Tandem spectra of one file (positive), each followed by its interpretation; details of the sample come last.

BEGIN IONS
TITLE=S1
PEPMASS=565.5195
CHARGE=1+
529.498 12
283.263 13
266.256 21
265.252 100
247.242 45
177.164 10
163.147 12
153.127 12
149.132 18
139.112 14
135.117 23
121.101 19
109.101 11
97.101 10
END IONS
Composition C36H69O4+; not identified further. Retention time: 9.1 min.
Assigned peaks: 97.101 = C7H13+ | 109.101 = C8H13+ | 121.101 = C9H13+ | 135.117 = C10H15+ | 139.112 = C9H15O+ | 149.132 = C11H17+ | 153.127 = C10H17O+ | 163.147 = C12H19+ | 177.164 = C13H21+ | 247.242 = C18H31+ | 265.252 = C18H33O+ | 283.263 = C18H35O2+ | 529.498 = C36H65O2+ (2 H2O lost)

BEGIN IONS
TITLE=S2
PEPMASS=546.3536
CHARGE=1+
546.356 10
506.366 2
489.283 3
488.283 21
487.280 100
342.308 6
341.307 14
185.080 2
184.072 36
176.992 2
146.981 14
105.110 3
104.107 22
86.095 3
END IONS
Tentative: LPC 18:0 (C26H54NO7P, [M+Na]+). Retention time: 7.7 min.
Assigned peaks: 104.107 = C5H14NO+ | 146.981 = C2H5NaO4P+ | 176.992 = C3H7NaO5P+ | 184.072 = C9H12O4+• | 341.307 = C24H39N+• | 487.280 = C23H45NaO7P+ (C3H9N lost) | 546.356 = precursor

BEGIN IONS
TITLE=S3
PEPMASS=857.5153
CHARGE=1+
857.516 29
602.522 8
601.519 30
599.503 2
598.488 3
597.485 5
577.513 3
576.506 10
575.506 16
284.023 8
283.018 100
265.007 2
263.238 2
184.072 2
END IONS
Ion C43H79NaO13P+, likely [M+Na]+ of C43H79O13P; structure open. Retention time: 8.9 min.
Assigned peaks: 283.018 = C6H13NaO9P+ | 601.519 = C39H69O4+ | 857.516 = precursor

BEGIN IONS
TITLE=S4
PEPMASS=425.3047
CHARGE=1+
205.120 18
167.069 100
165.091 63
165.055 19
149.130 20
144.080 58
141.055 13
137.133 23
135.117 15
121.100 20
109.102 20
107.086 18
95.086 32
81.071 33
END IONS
Composition C28H41O3+; not identified further. Retention time: 9.7 min.
Assigned peaks: 81.071 = C6H9+ | 95.086 = C7H11+ | 107.086 = C8H11+ | 135.117 = C10H15+ | 137.133 = C10H17+ | 141.055 = C7H9O3+ | 165.055 = C9H9O3+ | 165.091 = C10H13O2+ | 167.069 = C9H11O3+

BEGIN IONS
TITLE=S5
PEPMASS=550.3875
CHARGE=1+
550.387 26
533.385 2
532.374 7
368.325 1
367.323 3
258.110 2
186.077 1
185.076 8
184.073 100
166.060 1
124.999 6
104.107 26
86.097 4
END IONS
LPC 20:1, C28H56NO7P, [M+H]+; lysophosphatidylcholine by its class-specific fragments. Retention time: 7.8 min.
Assigned peaks: 104.107 = C5H14NO+ | 124.999 = C2H6O4P+ | 184.073 = C5H15NO4P+ | 532.374 = C28H55NO6P+ (H2O lost) | 550.387 = precursor

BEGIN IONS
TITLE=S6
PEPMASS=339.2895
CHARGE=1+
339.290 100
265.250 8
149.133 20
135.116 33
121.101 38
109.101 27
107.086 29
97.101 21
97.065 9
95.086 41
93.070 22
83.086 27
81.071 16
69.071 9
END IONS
Composition C21H39O3+; not identified further. Retention time: 8.6 min.
Assigned peaks: 81.071 = C6H9+ | 83.086 = C6H11+ | 93.070 = C7H9+ | 95.086 = C7H11+ | 97.065 = C6H9O+ | 97.101 = C7H13+ | 107.086 = C8H11+ | 109.101 = C8H13+ | 121.101 = C9H13+ | 135.116 = C10H15+ | 149.133 = C11H17+ (C10H22O3 lost) | 339.290 = precursor

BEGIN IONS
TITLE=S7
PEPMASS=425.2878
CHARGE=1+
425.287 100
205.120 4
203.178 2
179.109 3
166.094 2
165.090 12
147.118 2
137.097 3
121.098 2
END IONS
Composition C22H42NaO6+; not identified further. Another ion of the same compound would help confirm this. Retention time: 8.7 min.
Assigned peaks: 165.090 = C10H13O2+ | 205.120 = C11H18NaO2+ | 425.287 = precursor

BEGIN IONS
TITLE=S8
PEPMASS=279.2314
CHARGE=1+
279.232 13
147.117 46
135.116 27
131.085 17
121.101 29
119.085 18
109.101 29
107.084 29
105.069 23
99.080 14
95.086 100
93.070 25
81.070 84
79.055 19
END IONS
Composition C18H31O2+; not identified further. Retention time: 7.6 min.
Assigned peaks: 79.055 = C6H7+ | 81.070 = C6H9+ (C12H22O2 lost) | 93.070 = C7H9+ (C11H22O2 lost) | 95.086 = C7H11+ (C11H20O2 lost) | 99.080 = C6H11O+ (C12H20O lost) | 105.069 = C8H9+ (C10H22O2 lost) | 107.084 = C8H11+ (C10H20O2 lost) | 109.101 = C8H13+ (C10H18O2 lost) | 119.085 = C9H11+ (C9H20O2 lost) | 121.101 = C9H13+ (C9H18O2 lost) | 131.085 = C10H11+ (C8H20O2 lost) | 135.116 = C10H15+ (C8H16O2 lost) | 147.117 = C11H15+ (C7H16O2 lost) | 279.232 = precursor

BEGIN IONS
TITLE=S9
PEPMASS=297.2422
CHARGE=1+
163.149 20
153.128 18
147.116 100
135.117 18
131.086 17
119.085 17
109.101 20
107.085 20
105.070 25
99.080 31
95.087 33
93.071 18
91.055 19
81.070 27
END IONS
Composition C18H33O3+; not identified further. Retention time: 7.5 min.
Assigned peaks: 81.070 = C6H9+ | 91.055 = C7H7+ | 99.080 = C6H11O+ (C12H22O2 lost) | 105.070 = C8H9+ (C10H24O3 lost) | 107.085 = C8H11+ (C10H22O3 lost) | 109.101 = C8H13+ (C10H20O3 lost) | 119.085 = C9H11+ (C9H22O3 lost) | 131.086 = C10H11+ (C8H22O3 lost) | 135.117 = C10H15+ (C8H18O3 lost) | 147.116 = C11H15+ (C7H18O3 lost) | 153.128 = C10H17O+ (C8H16O2 lost) | 163.149 = C12H19+ (C6H14O3 lost)

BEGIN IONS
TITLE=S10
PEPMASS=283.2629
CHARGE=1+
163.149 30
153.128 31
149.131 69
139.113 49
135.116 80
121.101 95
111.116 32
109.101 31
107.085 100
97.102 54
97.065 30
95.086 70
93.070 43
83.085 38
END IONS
Composition C18H35O2+; not identified further. Retention time: 9.0 min.
Assigned peaks: 83.085 = C6H11+ | 93.070 = C7H9+ (C11H26O2 lost) | 95.086 = C7H11+ (C11H24O2 lost) | 97.065 = C6H9O+ (C12H26O lost) | 97.102 = C7H13+ (C11H22O2 lost) | 107.085 = C8H11+ (C10H24O2 lost) | 109.101 = C8H13+ (C10H22O2 lost) | 111.116 = C8H15+ (C10H20O2 lost) | 121.101 = C9H13+ (C9H22O2 lost) | 135.116 = C10H15+ (C8H20O2 lost) | 149.131 = C11H17+ (C7H18O2 lost)

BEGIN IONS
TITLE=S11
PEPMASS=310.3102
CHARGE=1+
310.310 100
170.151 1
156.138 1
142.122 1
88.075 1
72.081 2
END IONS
Ion C20H40NO+, likely [M+H]+ of C20H39NO; structure open. Retention time: 9.4 min.
Possible structures for C20H39NO [M+H]+ (probability): 0.11 1-Hexadecanoylpyrrolidine, CCCCCCCCCCCCCCCC(=O)N1CCCC1 | 0.04 CCCCCCC1CC1CCCCCCCCCCC(N)=O (in silico) | 0.85 not listed
Assigned peaks: 72.081 = C4H10N+ | 88.075 = C4H10NO+ | 142.122 = C8H16NO+ (C12H24 lost) | 156.138 = C9H18NO+ (C11H22 lost) | 310.310 = precursor

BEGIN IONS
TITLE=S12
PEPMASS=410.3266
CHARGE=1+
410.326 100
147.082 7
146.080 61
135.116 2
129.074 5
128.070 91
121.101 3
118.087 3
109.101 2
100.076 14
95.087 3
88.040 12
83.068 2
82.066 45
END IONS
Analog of FA 18:1 amide of aminoadipate; mass difference -15.9949, -O. Formula C24H43NO4, [M+H]+. Reads as one oxygen fewer (a deoxy form). Retention time: 7.7 min.
Assigned peaks: 82.066 = C5H8N+ | 100.076 = C5H10NO+ | 109.101 = C8H13+ | 121.101 = C9H13+ | 128.070 = C6H10NO2+ | 135.116 = C10H15+ | 146.080 = C6H12NO3+ | 410.326 = precursor

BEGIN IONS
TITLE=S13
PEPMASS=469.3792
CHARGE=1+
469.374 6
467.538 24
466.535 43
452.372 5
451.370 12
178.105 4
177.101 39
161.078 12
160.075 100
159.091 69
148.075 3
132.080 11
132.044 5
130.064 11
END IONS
Ion C30H49N2O2+, likely [M+H]+ of C30H48N2O2; structure open. Retention time: 9.6 min.
Assigned peaks: 130.064 = C9H8N+ | 132.044 = C8H6NO+ | 132.080 = C9H10N+ | 159.091 = C10H11N2+ | 160.075 = C10H10NO+ | 177.101 = C10H13N2O+

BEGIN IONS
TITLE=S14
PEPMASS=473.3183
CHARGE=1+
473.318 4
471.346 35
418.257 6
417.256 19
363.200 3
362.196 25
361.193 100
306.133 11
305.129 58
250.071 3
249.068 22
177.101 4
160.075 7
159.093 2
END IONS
Ion C29H46O3P+, likely [M+H]+ of C29H45O3P; structure open. Likely class: Benzene and substituted derivatives. Retention time: 9.8 min.
Possible structures for C29H45O3P [M+H]+ (probability): 0.25 CC(C)(C)c1ccc(OP(C)(=O)Oc2ccc(C(C)(C)C)cc2C(C)(C)C)c(C(C)(C)C)c1 | 0.14 bis(2,4-ditert-butylphenyl) methyl phosphite, COP(Oc1ccc(C(C)(C)C)cc1C(C)(C)C)Oc1ccc(C(C)(C)C)cc1C(C)(C)C | 0.11 Cc1cc(C(C)(C)C)c(OP(O)Oc2ccc(C(C)(C)C)cc2C(C)(C)C)c(C(C)(C)C)c1 | 0.50 not listed
Assigned peaks: 249.068 = C13H14O3P+ | 305.129 = C17H22O3P+ (C12H24 lost) | 361.193 = C21H30O3P+ (C8H16 lost) | 417.256 = C25H38O3P+ (C4H8 lost) | 473.318 = precursor

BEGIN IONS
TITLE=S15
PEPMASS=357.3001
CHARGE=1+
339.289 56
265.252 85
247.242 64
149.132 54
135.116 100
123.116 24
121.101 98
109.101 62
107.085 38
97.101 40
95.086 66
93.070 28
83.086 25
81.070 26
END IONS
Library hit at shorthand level: MG 18:1 | C21H40O4 | [M+H]+. Retention time: 8.6 min.
Assigned peaks: 81.070 = C6H9+ | 83.086 = C6H11+ | 93.070 = C7H9+ | 95.086 = C7H11+ | 97.101 = C7H13+ | 107.085 = C8H11+ | 109.101 = C8H13+ | 121.101 = C9H13+ | 123.116 = C9H15+ | 135.116 = C10H15+ | 149.132 = C11H17+ | 247.242 = C18H31+ (C3H10O4 lost) | 265.252 = C18H33O+ (C3H8O3 lost) | 339.289 = C21H39O3+ (H2O lost)

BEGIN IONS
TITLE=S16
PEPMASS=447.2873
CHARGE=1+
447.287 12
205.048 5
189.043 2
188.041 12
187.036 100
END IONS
Ion C28H40NaO3+, likely [M+Na]+ of C28H40O3; structure open. Retention time: 9.7 min.
Assigned peaks: 187.036 = C9H8NaO3+ | 447.287 = precursor

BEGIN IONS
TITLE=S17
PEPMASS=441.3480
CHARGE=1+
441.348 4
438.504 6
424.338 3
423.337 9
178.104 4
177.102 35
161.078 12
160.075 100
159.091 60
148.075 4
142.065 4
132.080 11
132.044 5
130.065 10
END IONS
C28H44N2O2, [M+H]+: FA 18:1 amide of serotonin or an isomer (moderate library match). Retention time: 9.1 min.
Assigned peaks: 130.065 = C9H8N+ | 132.044 = C8H6NO+ | 132.080 = C9H10N+ | 142.065 = C10H8N+ | 148.075 = C9H10NO+ | 159.091 = C10H11N2+ | 160.075 = C10H10NO+ | 177.102 = C10H13N2O+ | 423.337 = C28H43N2O+ (H2O lost) | 441.348 = precursor

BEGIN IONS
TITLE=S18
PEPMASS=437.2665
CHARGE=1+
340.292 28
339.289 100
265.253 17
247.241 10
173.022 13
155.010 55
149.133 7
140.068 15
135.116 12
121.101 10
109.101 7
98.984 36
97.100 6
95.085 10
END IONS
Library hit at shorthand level: LPA 18:1 | C21H41O7P | [M+H]+. Retention time: 7.6 min.
Assigned peaks: 95.085 = C7H11+ | 97.100 = C7H13+ | 98.984 = H4O4P+ | 109.101 = C8H13+ | 121.101 = C9H13+ | 135.116 = C10H15+ | 149.133 = C11H17+ | 155.010 = C3H8O5P+ | 173.022 = C3H10O6P+ | 247.241 = C18H31+ (C3H11O7P lost) | 265.253 = C18H33O+ (C3H9O6P lost) | 339.289 = C21H39O3+ (H3PO4 lost)

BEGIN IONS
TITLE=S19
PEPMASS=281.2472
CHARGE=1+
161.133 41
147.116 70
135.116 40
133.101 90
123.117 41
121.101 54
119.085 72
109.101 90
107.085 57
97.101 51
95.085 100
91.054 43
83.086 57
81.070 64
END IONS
Composition C18H33O2+; not identified further. Retention time: 8.6 min.
Assigned peaks: 81.070 = C6H9+ | 83.086 = C6H11+ (C12H22O2 lost) | 91.054 = C7H7+ (C11H26O2 lost) | 95.085 = C7H11+ (C11H22O2 lost) | 97.101 = C7H13+ (C11H20O2 lost) | 107.085 = C8H11+ (C10H22O2 lost) | 109.101 = C8H13+ (C10H20O2 lost) | 119.085 = C9H11+ (C9H22O2 lost) | 121.101 = C9H13+ (C9H20O2 lost) | 123.117 = C9H15+ (C9H18O2 lost) | 133.101 = C10H13+ (C8H20O2 lost) | 135.116 = C10H15+ (C8H18O2 lost) | 147.116 = C11H15+ (C7H18O2 lost)

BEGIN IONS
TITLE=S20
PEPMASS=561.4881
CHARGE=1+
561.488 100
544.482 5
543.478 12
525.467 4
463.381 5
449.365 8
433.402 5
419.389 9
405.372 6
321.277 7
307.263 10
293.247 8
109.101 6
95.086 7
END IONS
Composition C36H65O4+; not identified further. Likely class: Fatty Acyls. Retention time: 7.4 min.
Assigned peaks: 95.086 = C7H11+ | 109.101 = C8H13+ | 293.247 = C19H33O2+ | 307.263 = C20H35O2+ | 321.277 = C21H37O2+ | 405.372 = C27H49O2+ (C9H16O2 lost) | 419.389 = C28H51O2+ (C8H14O2 lost) | 433.402 = C29H53O2+ (C7H12O2 lost) | 525.467 = C36H61O2+ (2 H2O lost) | 543.478 = C36H63O3+ (H2O lost) | 561.488 = precursor

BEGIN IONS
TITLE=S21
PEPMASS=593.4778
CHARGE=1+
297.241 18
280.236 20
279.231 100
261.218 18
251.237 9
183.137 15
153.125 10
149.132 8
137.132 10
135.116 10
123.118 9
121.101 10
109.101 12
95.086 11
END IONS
Composition C36H65O6+; not identified further. Retention time: 7.6 min.
Assigned peaks: 95.086 = C7H11+ | 109.101 = C8H13+ | 121.101 = C9H13+ | 135.116 = C10H15+ | 137.132 = C10H17+ | 149.132 = C11H17+ | 183.137 = C11H19O2+ | 251.237 = C17H31O+ | 279.231 = C18H31O2+ | 297.241 = C18H33O3+

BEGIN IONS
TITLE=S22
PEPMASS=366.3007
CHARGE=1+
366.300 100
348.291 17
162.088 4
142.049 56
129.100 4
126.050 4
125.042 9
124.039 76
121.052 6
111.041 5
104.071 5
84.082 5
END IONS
Ion C22H40NO3+, likely [M+H]+ of C22H39NO3; structure open. Retention time: 8.5 min.
Assigned peaks: 104.071 = C4H10NO2+ | 124.039 = C6H6NO2+ | 142.049 = C6H8NO3+ | 348.291 = C22H38NO2+ (H2O lost) | 366.300 = precursor

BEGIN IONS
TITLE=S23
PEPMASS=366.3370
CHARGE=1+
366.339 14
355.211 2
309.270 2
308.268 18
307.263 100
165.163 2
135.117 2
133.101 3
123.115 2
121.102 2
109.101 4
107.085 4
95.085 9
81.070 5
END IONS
Ion C23H44NO2+, likely [M]+ of C23H44NO2; structure open. Retention time: 7.5 min.
Assigned peaks: 81.070 = C6H9+ | 95.085 = C7H11+ | 307.263 = C20H35O2+ (C3H9N lost) | 366.339 = precursor

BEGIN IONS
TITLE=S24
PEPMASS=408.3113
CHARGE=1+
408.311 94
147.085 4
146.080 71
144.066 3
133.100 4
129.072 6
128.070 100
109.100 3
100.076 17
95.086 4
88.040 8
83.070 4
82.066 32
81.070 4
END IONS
Ion C24H42NO4+, likely [M+H]+ of C24H41NO4; structure open. Retention time: 7.3 min.
Possible structures for C24H41NO4 [M+H]+ (probability): 0.12 CCCCCC=CCC=CCCCCCCCC(=O)OC1CC(C(=O)O)N(C)C1 (in silico) | 0.88 not listed
Assigned peaks: 81.070 = C6H9+ | 82.066 = C5H8N+ | 88.040 = C3H6NO2+ | 95.086 = C7H11+ | 100.076 = C5H10NO+ | 128.070 = C6H10NO2+ | 146.080 = C6H12NO3+ | 408.311 = precursor

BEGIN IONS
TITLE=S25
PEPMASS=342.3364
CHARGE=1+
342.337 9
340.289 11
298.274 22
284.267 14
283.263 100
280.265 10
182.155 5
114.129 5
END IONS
Composition C21H44NO2+; not identified further. Retention time: 7.9 min.
Possible structures for C21H44NO2 [M]+ (probability): 0.16 hexadecanoylcholine, CCCCCCCCCCCCCCCC(=O)OCC[N+](C)(C)C | 0.84 not listed
Assigned peaks: 283.263 = C18H35O2+ (C3H9N lost) | 298.274 = C18H36NO2+ (C3H8 lost) | 342.337 = precursor

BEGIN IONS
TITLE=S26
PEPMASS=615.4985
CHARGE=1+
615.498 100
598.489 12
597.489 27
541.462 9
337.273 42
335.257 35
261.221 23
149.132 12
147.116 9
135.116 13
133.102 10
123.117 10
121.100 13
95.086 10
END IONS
Ion formula probably C39H67O5+. Retention time: 9.9 min.
Assigned peaks: 95.086 = C7H11+ | 121.100 = C9H13+ | 123.117 = C9H15+ | 133.102 = C10H13+ | 135.116 = C10H15+ | 147.116 = C11H15+ | 149.132 = C11H17+ | 261.221 = C18H29O+ | 335.257 = C21H35O3+ | 337.273 = C21H37O3+ | 541.462 = C36H61O3+ (C3H6O2 lost) | 597.489 = C39H65O4+ (H2O lost) | 615.498 = precursor

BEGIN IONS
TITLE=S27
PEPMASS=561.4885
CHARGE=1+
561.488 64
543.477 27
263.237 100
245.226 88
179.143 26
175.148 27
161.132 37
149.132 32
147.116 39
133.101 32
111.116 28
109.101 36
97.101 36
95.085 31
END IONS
Composition C36H65O4+; not identified further. Retention time: 8.6 min.
Assigned peaks: 95.085 = C7H11+ | 97.101 = C7H13+ | 109.101 = C8H13+ | 111.116 = C8H15+ | 133.101 = C10H13+ | 147.116 = C11H15+ | 149.132 = C11H17+ | 161.132 = C12H17+ | 175.148 = C13H19+ | 179.143 = C12H19O+ | 245.226 = C18H29+ | 263.237 = C18H31O+ | 543.477 = C36H63O3+ (H2O lost) | 561.488 = precursor

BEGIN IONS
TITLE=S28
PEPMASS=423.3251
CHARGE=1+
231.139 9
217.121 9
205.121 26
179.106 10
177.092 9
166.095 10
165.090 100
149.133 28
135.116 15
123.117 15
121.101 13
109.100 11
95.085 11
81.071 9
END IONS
Composition C29H43O2+; not identified further. Retention time: 9.6 min.
Possible structures (probability): 0.30 Vatiquinone, CC(C)=CCCC(C)=CCCC(C)=CCCC(C)(O)CCC1=C(C)C(=O)C(C)=C(C)C1=O as [M+H-H2O]+ | 0.10 CC(C)=CCCC(C)=CC=CC(C)=CCCC1(C)CCc2c(C)c(O)c(C)c(C)c2O1 as [M+H]+ | 0.60 not listed
Assigned peaks: 95.085 = C7H11+ | 109.100 = C8H13+ | 121.101 = C9H13+ | 123.117 = C9H15+ | 135.116 = C10H15+ | 149.133 = C11H17+ | 165.090 = C10H13O2+ | 179.106 = C11H15O2+ | 205.121 = C13H17O2+ | 217.121 = C14H17O2+

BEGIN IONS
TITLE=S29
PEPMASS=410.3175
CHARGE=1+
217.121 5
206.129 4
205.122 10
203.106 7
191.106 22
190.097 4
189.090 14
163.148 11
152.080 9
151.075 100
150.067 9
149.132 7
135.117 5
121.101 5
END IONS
Formula only (level 4): ion C28H42O2+; adduct uncertain. Retention time: 9.9 min.
Assigned peaks: 121.101 = C9H13+ | 135.117 = C10H15+ | 149.132 = C11H17+ | 151.075 = C9H11O2+ | 163.148 = C12H19+ | 189.090 = C12H13O2+ | 191.106 = C12H15O2+ | 203.106 = C13H15O2+ | 205.122 = C13H17O2+ | 217.121 = C14H17O2+ (C14H25 lost)

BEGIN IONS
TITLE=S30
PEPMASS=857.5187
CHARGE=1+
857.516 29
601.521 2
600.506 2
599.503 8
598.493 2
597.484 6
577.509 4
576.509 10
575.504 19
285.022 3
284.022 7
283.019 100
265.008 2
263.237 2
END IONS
Lipid PI 34:2 (C43H79O13P, [M+Na]+); chains and positions are not fixed. Retention time: 8.3 min.
Assigned peaks: 283.019 = C6H13NaO9P+ | 575.504 = C37H67O4+ | 599.503 = C39H67O4+ | 857.516 = precursor

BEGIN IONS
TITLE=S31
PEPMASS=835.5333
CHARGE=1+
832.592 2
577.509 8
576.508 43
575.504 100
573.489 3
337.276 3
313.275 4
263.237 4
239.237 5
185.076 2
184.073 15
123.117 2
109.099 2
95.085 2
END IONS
Ion C43H80O13P+, likely [M+H]+ of C43H79O13P; structure open. Retention time: 9.3 min.
Assigned peaks: 184.073 = C9H12O4+• | 239.237 = C16H31O+ | 575.504 = C37H67O4+

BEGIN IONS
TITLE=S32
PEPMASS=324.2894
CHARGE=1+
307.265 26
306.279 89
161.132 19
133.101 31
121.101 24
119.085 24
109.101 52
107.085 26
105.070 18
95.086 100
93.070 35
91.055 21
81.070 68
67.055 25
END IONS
Composition C20H38NO2+; not identified further. Retention time: 7.7 min.
Assigned peaks: 81.070 = C6H9+ | 93.070 = C7H9+ | 95.086 = C7H11+ | 105.070 = C8H9+ | 107.085 = C8H11+ | 109.101 = C8H13+ | 119.085 = C9H11+ | 121.101 = C9H13+ | 133.101 = C10H13+ (C10H25NO2 lost) | 161.132 = C12H17+ (C8H21NO2 lost) | 306.279 = C20H36NO+ (H2O lost)

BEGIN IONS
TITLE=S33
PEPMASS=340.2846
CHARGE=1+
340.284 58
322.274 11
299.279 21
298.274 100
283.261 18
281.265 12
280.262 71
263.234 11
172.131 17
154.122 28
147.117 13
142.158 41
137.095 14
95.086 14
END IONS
Ion C20H38NO3+, likely [M+H]+ of C20H37NO3; structure open. Retention time: 7.9 min.
Assigned peaks: 95.086 = C7H11+ | 142.158 = C9H20N+ (C11H18O3 lost) | 147.117 = C11H15+ (C9H23NO3 lost) | 154.122 = C9H16NO+ (C11H22O2 lost) | 280.262 = C18H34NO+ (C2H4O2 lost) | 298.274 = C18H36NO2+ (C2H2O lost) | 322.274 = C20H36NO2+ (H2O lost) | 340.284 = precursor

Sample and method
Source given for the study: food metagenome
Acquired on: maXis
Preparation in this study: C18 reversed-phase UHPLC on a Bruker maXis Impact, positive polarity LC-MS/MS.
Study design: A test dataset of diverse food samples (plant, meat, dairy, fish, processed foods) analysed by untargeted LC-MS/MS for a food ontology and metabolomics workshop. Each run is a different food item; no experimental intervention is designed.
Setting: food
Material: pistachio baklava
Method: maXis Impact C18 RP-UHPLC positive mode
Study: GFOP CMI workshop test data
